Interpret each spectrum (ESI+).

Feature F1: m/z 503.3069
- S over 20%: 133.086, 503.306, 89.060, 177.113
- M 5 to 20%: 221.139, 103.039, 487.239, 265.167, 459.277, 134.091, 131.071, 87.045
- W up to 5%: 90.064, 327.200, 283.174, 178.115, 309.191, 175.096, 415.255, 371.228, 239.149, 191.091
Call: C22H46O12, [M+H]+: undecaethylene glycol or an isomer (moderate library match). OCCOCCOCCOCCOCCOCCOCCOCCOCCOCCOCCO. Class: Organooxygen compounds. It comes off at 2.8 min.
Peak formulas, by exact mass: m/z 503.306 precursor; m/z 327.200 C14H31O8+ (loss of C8H16O4); m/z 283.174 C12H27O7+; m/z 239.149 C10H23O6+; m/z 221.139 C10H21O5+; m/z 177.113 C8H17O4+; m/z 175.096 C8H15O4+; m/z 89.060 C4H9O2+

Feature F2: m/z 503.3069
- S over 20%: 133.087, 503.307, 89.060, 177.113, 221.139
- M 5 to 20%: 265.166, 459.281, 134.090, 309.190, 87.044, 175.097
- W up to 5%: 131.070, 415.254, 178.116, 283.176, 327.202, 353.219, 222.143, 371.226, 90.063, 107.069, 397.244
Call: Putatively undecaethylene glycol (C22H46O12, [M+H]+): O(CCOCCOCCOCCO)CCOCCOCCOCCOCCOCCOCCO Isomers are not excluded. Compound class: Organic oxygen compounds > Organooxygen compounds. It comes off at 2.8 min.
Peak formulas, by exact mass: m/z 503.307 precursor; m/z 459.281 C20H43O11+ (loss of C2H4O); m/z 327.202 C14H31O8+ (*OCCOCCOCCOCCOCCOCCOCCO); m/z 283.176 C12H27O7+ (*OCCOCCOCCOCCOCCOCCO); m/z 221.139 C10H21O5+ (*CCOCCOCCOCCOCCO); m/z 177.113 C8H17O4+ (*CCOCCOCCOCCO); m/z 131.070 C6H11O3+; m/z 107.069 C4H11O3+ (*OCCOCCO); m/z 89.060 C4H9O2+ (*CCOCCO); m/z 87.044 C4H7O2+

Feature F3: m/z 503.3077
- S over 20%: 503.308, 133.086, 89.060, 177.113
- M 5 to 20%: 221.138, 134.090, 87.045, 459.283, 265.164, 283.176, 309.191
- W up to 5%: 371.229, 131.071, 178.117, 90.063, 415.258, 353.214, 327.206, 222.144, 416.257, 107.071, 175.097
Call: C22H46O12, seen as [M+H]+. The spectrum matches undecaethylene glycol, OCCOCCOCCOCCOCCOCCOCCOCCOCCOCCOCCO (MSI level 2). No standard was run, so an isomer is possible. Compound class: Organic oxygen compounds / Organooxygen compounds. It comes off at 2.8 min.
Peak formulas, by exact mass: m/z 503.308 precursor; m/z 283.176 C12H27O7+ (*OCCOCCOCCOCCOCCOCCO); m/z 265.164 C12H25O6+ (*CCOCCOCCOCCOCCOCCO); m/z 221.138 C10H21O5+ (*CCOCCOCCOCCOCCO); m/z 177.113 C8H17O4+ (*CCOCCOCCOCCO); m/z 131.071 C6H11O3+; m/z 107.071 C4H11O3+ (*OCCOCCO); m/z 89.060 C4H9O2+ (*CCOCCO)

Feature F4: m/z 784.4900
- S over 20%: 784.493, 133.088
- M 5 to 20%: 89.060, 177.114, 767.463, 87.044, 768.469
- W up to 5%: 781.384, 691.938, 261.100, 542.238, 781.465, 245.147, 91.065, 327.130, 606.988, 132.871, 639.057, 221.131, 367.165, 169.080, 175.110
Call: The ion is C34H74NO18+. Class: Organooxygen compounds. It comes off at 3.2 min.
Peak formulas, by exact mass: m/z 784.493 precursor; m/z 767.463 C34H71O18+ (loss of NH3); m/z 221.131 C17H17+; m/z 177.114 C11H15NO+•; m/z 89.060 C4H9O2+; m/z 87.044 C4H7O2+

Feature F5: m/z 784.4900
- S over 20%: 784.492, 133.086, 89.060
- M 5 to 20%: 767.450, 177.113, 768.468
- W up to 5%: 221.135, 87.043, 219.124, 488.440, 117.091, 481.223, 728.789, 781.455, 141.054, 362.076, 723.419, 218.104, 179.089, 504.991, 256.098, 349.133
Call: [M+NH4]+ of C34H70O18: HO-PEG17-OH, OCCOCCOCCOCCOCCOCCOCCOCCOCCOCCOCCOCCOCCOCCOCCOCCOCCO. Class: Organooxygen compounds. It comes off at 3.2 min.
Peak formulas, by exact mass: m/z 784.492 precursor; m/z 177.113 C8H17O4+ (*CCOCCOCCOCCO); m/z 141.054 C7H9O3+; m/z 117.091 C6H13O2+; m/z 89.060 C4H9O2+ (*CCOCCO); m/z 87.043 C4H7O2+
Ranked candidates for C34H70O18 [M+NH4]+: HO-PEG17-OH, OCCOCCOCCOCCOCCOCCOCCOCCOCCOCCOCCOCCOCCOCCOCCOCCOCCO: 1.00; something else: 0.00

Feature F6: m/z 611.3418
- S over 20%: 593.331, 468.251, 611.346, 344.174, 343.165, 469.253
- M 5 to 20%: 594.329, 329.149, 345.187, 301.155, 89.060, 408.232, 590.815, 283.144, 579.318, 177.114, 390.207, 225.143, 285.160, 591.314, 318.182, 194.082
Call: Ion C33H47N4O7+, likely [M+H]+ of C33H46N4O7; structure open. Class: Tetrapyrroles and derivatives. It comes off at 3.5 min.
Peak formulas, by exact mass: m/z 611.346 precursor; m/z 593.331 C33H45N4O6+ (loss of H2O); m/z 579.318 C32H43N4O6+ (loss of CH4O); m/z 468.251 C31H34NO3+ (loss of C2H13N3O4); m/z 390.207 C25H28NO3+; m/z 345.187 C15H27N3O6+•; m/z 344.174 C22H22N3O+; m/z 343.165 C19H23N2O4+; m/z 329.149 C18H21N2O4+; m/z 301.155 C17H21N2O3+; m/z 285.160 C17H21N2O2+; m/z 283.144 C17H19N2O2+; m/z 225.143 C8H21N2O5+

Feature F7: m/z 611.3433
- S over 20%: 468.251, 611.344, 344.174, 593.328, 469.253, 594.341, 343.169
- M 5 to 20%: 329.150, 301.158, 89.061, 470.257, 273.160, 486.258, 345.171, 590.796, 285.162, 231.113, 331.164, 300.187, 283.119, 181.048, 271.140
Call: Ion C33H47N4O7+, likely [M+H]+ of C33H46N4O7; structure open. Class: Tetrapyrroles and derivatives. It comes off at 3.6 min.
Peak formulas, by exact mass: m/z 611.344 precursor; m/z 594.341 C33H46N4O6+•; m/z 486.258 C26H36N3O6+ (loss of C7H11NO); m/z 344.174 C22H22N3O+; m/z 343.169 C24H23O2+; m/z 331.164 C18H23N2O4+; m/z 329.150 C18H21N2O4+; m/z 301.158 C22H21O+; m/z 285.162 C22H21+; m/z 283.119 C15H15N4O2+; m/z 273.160 C16H21N2O2+; m/z 271.140 C11H19N4O4+; m/z 231.113 C13H15N2O2+
Ranked candidates for C33H46N4O7 [M+H]+: CCC1C(C=C2NC(Cc3[nH]c(CC4NC(=O)C(C(C)O)=C4C)c(C)c3CCC(=O)O)=C(CCC(=O)O)C2C)NC(=O)C1C: 0.06; CC=C1C(O)NC(Cc2[nH]c(C=c3[nH]c(=C(O)C4NC(=O)C(C)C4CC)c(C)c3CCC(=O)O)c(CCC(=O)O)c2C)C1C: 0.06; something else: 0.88

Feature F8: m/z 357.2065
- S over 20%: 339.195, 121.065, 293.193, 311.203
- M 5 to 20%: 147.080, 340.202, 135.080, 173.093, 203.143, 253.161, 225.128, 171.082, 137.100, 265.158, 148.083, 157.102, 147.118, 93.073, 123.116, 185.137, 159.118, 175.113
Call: Ion C22H29O4+, likely [M+H]+ of C22H28O4; structure open. Class: Steroids and steroid derivatives. It comes off at 4.1 min.
Peak formulas, by exact mass: m/z 340.202 C22H28O3+•; m/z 339.195 C22H27O3+ (loss of H2O); m/z 265.158 C19H21O+ (loss of C3H8O3); m/z 225.128 C16H17O+ (loss of C6H12O3); m/z 203.143 C14H19O+ (loss of C8H10O3); m/z 157.102 C12H13+; m/z 147.080 C10H11O+; m/z 135.080 C9H11O+; m/z 123.116 C9H15+; m/z 121.065 C8H9O+
Ranked candidates for C22H28O4 [M+H]+: CC(C(=O)O)C1CCC2C3CCC4=CC(=O)C=CC4(C)C3C(=O)CC12C: 0.08; CC1CC2C3CCC4=CC(=O)C=CC4(C)C3CCC2(C)C1C(=O)C(=O)O: 0.05; CC(C(=O)O)C1CCC2C3CCC4=CC(=O)C=CC4(C)C3CC(=O)C12C (in silico): 0.05; CC1CC2C3CCC4=CC(=O)C=CC4(C)C34OC4CC2(C)C1C(=O)CO: 0.04; something else: 0.78

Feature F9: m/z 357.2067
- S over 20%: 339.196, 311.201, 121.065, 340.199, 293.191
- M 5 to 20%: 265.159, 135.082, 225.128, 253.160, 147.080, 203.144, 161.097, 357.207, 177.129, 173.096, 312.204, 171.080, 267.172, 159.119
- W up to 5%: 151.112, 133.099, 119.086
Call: Ion C22H29O4+, likely [M+H]+ of C22H28O4; structure open. Class: Steroids and steroid derivatives. It comes off at 4.1 min.
Peak formulas, by exact mass: m/z 357.207 precursor; m/z 339.196 C22H27O3+ (loss of H2O); m/z 311.201 C21H27O2+ (loss of CH2O2); m/z 267.172 C19H23O+ (loss of C3H6O3); m/z 265.159 C19H21O+ (loss of C3H8O3); m/z 253.160 C18H21O+ (loss of C4H8O3); m/z 225.128 C16H17O+ (loss of C6H12O3); m/z 203.144 C14H19O+ (loss of C8H10O3); m/z 173.096 C12H13O+ (loss of C10H16O3); m/z 171.080 C12H11O+ (loss of C10H18O3); m/z 151.112 C10H15O+; m/z 147.080 C10H11O+; m/z 121.065 C8H9O+; m/z 119.086 C9H11+
Ranked candidates for C22H28O4 [M+H]+: CC(C(=O)O)C1CCC2C3CCC4=CC(=O)C=CC4(C)C3C(=O)CC12C: 0.08; CC1CC2C3CCC4=CC(=O)C=CC4(C)C3CCC2(C)C1C(=O)C(=O)O: 0.05; CC(C(=O)O)C1CCC2C3CCC4=CC(=O)C=CC4(C)C3CC(=O)C12C (in silico): 0.05; CC1CC2C3CCC4=CC(=O)C=CC4(C)C34OC4CC2(C)C1C(=O)CO: 0.04; something else: 0.78

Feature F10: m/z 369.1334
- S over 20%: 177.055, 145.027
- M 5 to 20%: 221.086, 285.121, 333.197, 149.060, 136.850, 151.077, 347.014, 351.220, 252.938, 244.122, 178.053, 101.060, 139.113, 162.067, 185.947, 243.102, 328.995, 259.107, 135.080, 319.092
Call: Ion C21H21O6+, likely [M+H]+ of C21H20O6; structure open. Class: Cinnamic acids and derivatives. It comes off at 4.1 min.
Peak formulas, by exact mass: m/z 243.102 C15H15O3+ (loss of C6H6O3); m/z 177.055 C10H9O3+ (loss of C11H12O3); m/z 149.060 C9H9O2+; m/z 145.027 C9H5O2+; m/z 135.080 C9H11O+; m/z 101.060 C5H9O2+
Ranked candidates for C21H20O6 [M+H]+: curcumin, COc1cc(C=CC(=O)CC(=O)C=Cc2ccc(O)c(OC)c2)ccc1O: 0.07; Cyclocurcumin, COc1cc(C=CC2=CC(=O)CC(c3ccc(O)c(OC)c3)O2)ccc1O: 0.04; 1,7-bis(3-hydroxy-4-methoxyphenyl)hepta-1,6-diene-3,5-dione, COc1ccc(C=CC(=O)CC(=O)C=Cc2ccc(OC)c(O)c2)cc1O: 0.03; something else: 0.86

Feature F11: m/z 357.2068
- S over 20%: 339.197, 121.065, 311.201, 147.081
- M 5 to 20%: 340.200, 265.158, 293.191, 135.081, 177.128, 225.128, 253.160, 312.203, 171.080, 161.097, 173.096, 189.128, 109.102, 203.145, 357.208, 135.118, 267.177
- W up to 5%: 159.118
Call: Ion C22H29O4+, likely [M+H]+ of C22H28O4; structure open. Class: Steroids and steroid derivatives. It comes off at 4.1 min.
Peak formulas, by exact mass: m/z 357.208 precursor; m/z 339.197 C22H27O3+ (loss of H2O); m/z 311.201 C21H27O2+ (loss of CH2O2); m/z 293.191 C21H25O+ (loss of CH2O2 + H2O); m/z 265.158 C19H21O+ (loss of C3H8O3); m/z 189.128 C13H17O+ (loss of C9H12O3); m/z 177.128 C12H17O+ (loss of C10H12O3); m/z 173.096 C12H13O+ (loss of C10H16O3); m/z 171.080 C12H11O+ (loss of C10H18O3); m/z 147.081 C10H11O+; m/z 135.081 C9H11O+; m/z 121.065 C8H9O+
Ranked candidates for C22H28O4 [M+H]+: CC(C(=O)O)C1CCC2C3CCC4=CC(=O)C=CC4(C)C3C(=O)CC12C: 0.08; CC1CC2C3CCC4=CC(=O)C=CC4(C)C3CCC2(C)C1C(=O)C(=O)O: 0.05; CC(C(=O)O)C1CCC2C3CCC4=CC(=O)C=CC4(C)C3CC(=O)C12C (in silico): 0.05; CC1CC2C3CCC4=CC(=O)C=CC4(C)C34OC4CC2(C)C1C(=O)CO: 0.04; something else: 0.78

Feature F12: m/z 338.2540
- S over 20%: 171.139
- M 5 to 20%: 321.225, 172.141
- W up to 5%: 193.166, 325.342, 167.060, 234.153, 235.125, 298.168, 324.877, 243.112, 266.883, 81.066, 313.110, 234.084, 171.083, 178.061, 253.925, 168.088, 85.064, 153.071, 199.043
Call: The ion is C16H36NO6+. This ion alone may not settle the call. It comes off at 4.8 min.
Peak formulas, by exact mass: m/z 321.225 C16H33O6+ (loss of NH3); m/z 171.139 C10H19O2+ (loss of C6H17NO4)

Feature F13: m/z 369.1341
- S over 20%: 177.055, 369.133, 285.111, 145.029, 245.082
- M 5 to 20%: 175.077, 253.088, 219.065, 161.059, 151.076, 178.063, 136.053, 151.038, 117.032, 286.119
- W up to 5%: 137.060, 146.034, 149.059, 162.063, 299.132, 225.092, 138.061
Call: curcumin, C21H20O6, [M+H]+, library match (level 2). SMILES COc1cc(C=CC(=O)CC(=O)C=Cc2ccc(O)c(OC)c2)ccc1O Ambiguous: COc1ccc(C=CC(=O)CC(=O)C=Cc2cccc(O)c2OC)cc1O fits too. Compound class: Diarylheptanoids. It comes off at 5.0 min.
Peak formulas, by exact mass: m/z 369.133 precursor; m/z 285.111 C17H17O4+ (loss of C4H4O2); m/z 219.065 C12H11O4+ (loss of C9H10O2); m/z 177.055 C10H9O3+ (loss of C11H12O3); m/z 161.059 C10H9O2+; m/z 151.076 C9H11O2+; m/z 149.059 C9H9O2+; m/z 145.029 C9H5O2+; m/z 137.060 C8H9O2+

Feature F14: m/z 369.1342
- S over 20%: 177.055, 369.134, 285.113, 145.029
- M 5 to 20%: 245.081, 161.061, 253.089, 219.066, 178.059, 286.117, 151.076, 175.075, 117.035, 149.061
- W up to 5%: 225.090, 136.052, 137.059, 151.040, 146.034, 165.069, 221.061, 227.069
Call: [M+H]+ of curcumin (C21H20O6); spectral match. COc1cc(C=CC(=O)CC(=O)C=Cc2ccc(O)c(OC)c2)ccc1O The isomer COc1cc(C=CC(=O)C=C(O)C=Cc2ccc(O)c(OC)c2)ccc1O fits about as well. Belongs to Phenylpropanoids and polyketides > Diarylheptanoids. It comes off at 5.0 min.
Peak formulas, by exact mass: m/z 369.134 precursor; m/z 285.113 C17H17O4+ (loss of C4H4O2); m/z 245.081 C14H13O4+ (loss of C7H8O2); m/z 227.069 C14H11O3+ (loss of C7H10O3); m/z 225.090 C15H13O2+ (loss of C6H8O4); m/z 219.066 C12H11O4+ (loss of C9H10O2); m/z 177.055 C10H9O3+ (loss of C11H12O3); m/z 175.075 C11H11O2+ (loss of C10H10O4); m/z 145.029 C9H5O2+; m/z 137.059 C8H9O2+

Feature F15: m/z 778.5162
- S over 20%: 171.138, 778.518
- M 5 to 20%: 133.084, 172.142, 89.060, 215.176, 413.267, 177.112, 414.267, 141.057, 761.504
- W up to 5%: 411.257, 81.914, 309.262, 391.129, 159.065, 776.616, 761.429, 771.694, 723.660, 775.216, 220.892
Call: The ion is C36H76NO16+. This ion alone may not settle the call. It comes off at 5.1 min.
Peak formulas, by exact mass: m/z 778.518 precursor; m/z 414.267 C18H40NO9+; m/z 413.267 C26H37O4+; m/z 411.257 C19H39O9+; m/z 177.112 C8H17O4+; m/z 171.138 C10H19O2+; m/z 159.065 C7H11O4+; m/z 89.060 C4H9O2+

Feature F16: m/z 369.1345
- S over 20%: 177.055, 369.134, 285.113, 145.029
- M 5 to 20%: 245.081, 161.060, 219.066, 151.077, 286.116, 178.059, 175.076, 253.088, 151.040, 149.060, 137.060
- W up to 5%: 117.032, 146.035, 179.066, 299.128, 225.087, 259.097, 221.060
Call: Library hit: curcumin; C21H20O6; [M+H]+; COc1cc(C=CC(=O)CC(=O)C=Cc2ccc(O)c(OC)c2)ccc1O. Ambiguous: COc1cc(C=CC(=O)C=C(O)C=Cc2ccc(O)c(OC)c2)ccc1O fits too. Belongs to Phenylpropanoids and polyketides / Diarylheptanoids. It comes off at 5.1 min.
Peak formulas, by exact mass: m/z 369.134 precursor; m/z 299.128 C18H19O4+ (loss of C3H2O2); m/z 285.113 C17H17O4+ (loss of C4H4O2); m/z 259.097 C15H15O4+ (loss of C6H6O2); m/z 245.081 C14H13O4+ (loss of C7H8O2); m/z 221.060 C15H9O2+ (loss of C6H12O4); m/z 219.066 C12H11O4+ (loss of C9H10O2); m/z 149.060 C9H9O2+; m/z 145.029 C9H5O2+; m/z 137.060 C8H9O2+; m/z 117.032 C8H5O+

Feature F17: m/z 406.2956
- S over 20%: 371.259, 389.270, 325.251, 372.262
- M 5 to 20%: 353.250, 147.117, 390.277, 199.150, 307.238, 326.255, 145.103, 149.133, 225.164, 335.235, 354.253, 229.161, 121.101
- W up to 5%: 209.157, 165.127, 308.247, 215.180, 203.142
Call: Ion C24H40NO4+, likely [M+NH4]+ of C24H36O4; structure open. Class: Steroids and steroid derivatives. It comes off at 5.1 min.
Peak formulas, by exact mass: m/z 390.277 C24H38O4+•; m/z 389.270 C24H37O4+ (loss of NH3); m/z 371.259 C24H35O3+ (loss of H2O + NH3); m/z 335.235 C24H31O+ (loss of H9NO3); m/z 325.251 C23H33O+ (loss of CH7NO3); m/z 215.180 C16H23+ (loss of C8H17NO4); m/z 203.142 C14H19O+; m/z 165.127 C11H17O+; m/z 149.133 C11H17+; m/z 147.117 C11H15+; m/z 121.101 C9H13+
Ranked candidates for C24H36O4 [M+NH4]+: 3,12-Diketocholanic acid, CC(CCC(=O)O)C1CCC2C3CCC4CC(=O)CCC4(C)C3CC(=O)C12C: 0.40; 3,7-Diketocholanic acid, CC(CCC(=O)O)C1CCC2C3C(=O)CC4CC(=O)CCC4(C)C3CCC12C: 0.03; something else: 0.57

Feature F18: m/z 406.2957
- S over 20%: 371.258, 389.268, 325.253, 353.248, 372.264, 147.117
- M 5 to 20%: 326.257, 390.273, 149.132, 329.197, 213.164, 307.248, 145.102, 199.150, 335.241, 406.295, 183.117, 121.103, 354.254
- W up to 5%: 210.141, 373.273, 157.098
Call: The ion is C24H40NO4+. Class: Steroids and steroid derivatives. It comes off at 5.1 min.
Peak formulas, by exact mass: m/z 406.295 precursor; m/z 389.268 C24H37O4+ (loss of NH3); m/z 371.258 C24H35O3+ (loss of H2O + NH3); m/z 353.248 C24H33O2+ (loss of 2 H2O + NH3); m/z 325.253 C23H33O+ (loss of CH7NO3); m/z 213.164 C16H21+ (loss of C8H19NO4); m/z 183.117 C14H15+; m/z 149.132 C11H17+; m/z 147.117 C11H15+; m/z 145.102 C11H13+

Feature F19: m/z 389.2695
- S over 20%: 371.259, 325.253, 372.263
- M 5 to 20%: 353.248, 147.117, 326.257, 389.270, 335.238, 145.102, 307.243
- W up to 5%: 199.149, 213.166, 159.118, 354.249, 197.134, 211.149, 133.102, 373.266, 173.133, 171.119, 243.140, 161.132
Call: The ion is C24H37O4+. Class: Steroids and steroid derivatives. It comes off at 5.1 min.
Peak formulas, by exact mass: m/z 389.270 precursor; m/z 371.259 C24H35O3+ (loss of H2O); m/z 353.248 C24H33O2+ (loss of 2 H2O); m/z 335.238 C24H31O+ (loss of 3 H2O); m/z 325.253 C23H33O+ (loss of CH2O2 + H2O); m/z 307.243 C23H31+ (loss of CH6O4); m/z 147.117 C11H15+; m/z 145.102 C11H13+

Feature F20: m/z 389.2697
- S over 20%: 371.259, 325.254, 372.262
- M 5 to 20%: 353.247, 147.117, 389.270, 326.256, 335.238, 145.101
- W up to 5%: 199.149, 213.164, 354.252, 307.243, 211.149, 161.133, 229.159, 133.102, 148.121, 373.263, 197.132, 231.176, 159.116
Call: The ion is C24H37O4+. Class: Steroids and steroid derivatives. It comes off at 5.1 min.
Peak formulas, by exact mass: m/z 389.270 precursor; m/z 371.259 C24H35O3+ (loss of H2O); m/z 353.247 C24H33O2+ (loss of 2 H2O); m/z 335.238 C24H31O+ (loss of 3 H2O); m/z 325.254 C23H33O+ (loss of CH2O2 + H2O); m/z 213.164 C16H21+ (loss of C8H16O4); m/z 147.117 C11H15+; m/z 145.101 C11H13+

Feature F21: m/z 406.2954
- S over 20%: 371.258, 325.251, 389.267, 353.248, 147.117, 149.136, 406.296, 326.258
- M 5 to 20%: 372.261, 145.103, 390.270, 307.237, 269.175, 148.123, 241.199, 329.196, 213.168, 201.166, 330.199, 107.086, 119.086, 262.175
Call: Ion C24H40NO4+, likely [M+NH4]+ of C24H36O4; structure open. Class: Steroids and steroid derivatives. It comes off at 5.2 min.
Peak formulas, by exact mass: m/z 406.296 precursor; m/z 389.267 C24H37O4+ (loss of NH3); m/z 371.258 C24H35O3+ (loss of H2O + NH3); m/z 353.248 C24H33O2+ (loss of 2 H2O + NH3); m/z 326.258 C23H34O+•; m/z 325.251 C23H33O+ (loss of CH7NO3); m/z 269.175 C15H25O4+ (loss of C9H15N); m/z 147.117 C11H15+; m/z 107.086 C8H11+
Ranked candidates for C24H36O4 [M+NH4]+: 3,12-Diketocholanic acid, CC(CCC(=O)O)C1CCC2C3CCC4CC(=O)CCC4(C)C3CC(=O)C12C: 0.40; 3,7-Diketocholanic acid, CC(CCC(=O)O)C1CCC2C3C(=O)CC4CC(=O)CCC4(C)C3CCC12C: 0.03; something else: 0.57

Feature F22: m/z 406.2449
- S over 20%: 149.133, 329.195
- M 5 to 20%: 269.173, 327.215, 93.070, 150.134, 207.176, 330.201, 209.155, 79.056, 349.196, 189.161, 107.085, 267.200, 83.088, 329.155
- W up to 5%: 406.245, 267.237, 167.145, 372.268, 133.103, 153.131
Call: Ion C19H36NO8+, likely [M+NH4]+ of C19H32O8; structure open. Class: Carboxylic acids and derivatives. It comes off at 5.2 min.
Peak formulas, by exact mass: m/z 406.245 precursor; m/z 329.195 C17H29O6+ (loss of C2H7NO2); m/z 327.215 C18H31O5+ (loss of CH5NO3); m/z 269.173 C15H25O4+ (loss of C4H11NO4); m/z 149.133 C11H17+; m/z 107.085 C8H11+; m/z 93.070 C7H9+

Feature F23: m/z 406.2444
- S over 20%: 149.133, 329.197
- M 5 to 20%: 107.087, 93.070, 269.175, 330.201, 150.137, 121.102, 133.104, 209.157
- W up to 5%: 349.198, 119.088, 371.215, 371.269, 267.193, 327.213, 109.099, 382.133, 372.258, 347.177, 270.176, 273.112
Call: Ion C19H36NO8+, likely [M+NH4]+ of C19H32O8; structure open. Class: Carboxylic acids and derivatives. It comes off at 5.2 min.
Peak formulas, by exact mass: m/z 329.197 C17H29O6+ (loss of C2H7NO2); m/z 269.175 C15H25O4+ (loss of C4H11NO4); m/z 149.133 C11H17+; m/z 121.102 C9H13+; m/z 93.070 C7H9+

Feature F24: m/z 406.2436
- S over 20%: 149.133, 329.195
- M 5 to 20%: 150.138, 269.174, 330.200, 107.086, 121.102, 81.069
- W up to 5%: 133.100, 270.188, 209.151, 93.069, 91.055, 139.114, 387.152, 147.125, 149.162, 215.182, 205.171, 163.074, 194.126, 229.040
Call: Ion C19H36NO8+, likely [M+NH4]+ of C19H32O8; structure open. Class: Carboxylic acids and derivatives. It comes off at 5.3 min.
Peak formulas, by exact mass: m/z 329.195 C17H29O6+ (loss of C2H7NO2); m/z 269.174 C15H25O4+ (loss of C4H11NO4); m/z 149.133 C11H17+; m/z 121.102 C9H13+; m/z 107.086 C8H11+; m/z 93.069 C7H9+; m/z 81.069 C6H9+

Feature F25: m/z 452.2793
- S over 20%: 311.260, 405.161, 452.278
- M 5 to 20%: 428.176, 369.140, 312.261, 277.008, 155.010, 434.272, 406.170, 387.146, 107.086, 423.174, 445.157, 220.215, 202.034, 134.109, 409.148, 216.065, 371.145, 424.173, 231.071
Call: Fragments are those of a lysophosphatidylethanolamine. Mass fits LPE 16:1, C21H42NO7P, as [M+H]+. It comes off at 5.4 min.
Peak formulas, by exact mass: m/z 452.278 precursor; m/z 155.010 C3H8O5P+; m/z 107.086 C8H11+

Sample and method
Organism or sample type: Homo sapiens
Acquired on: maXis
Study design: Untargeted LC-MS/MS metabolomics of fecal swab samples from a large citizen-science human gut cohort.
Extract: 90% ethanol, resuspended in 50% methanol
Clinical group: unhealthy (not otherwise specified)
Material: feces
Study: AmericanGut3K dataset
Repository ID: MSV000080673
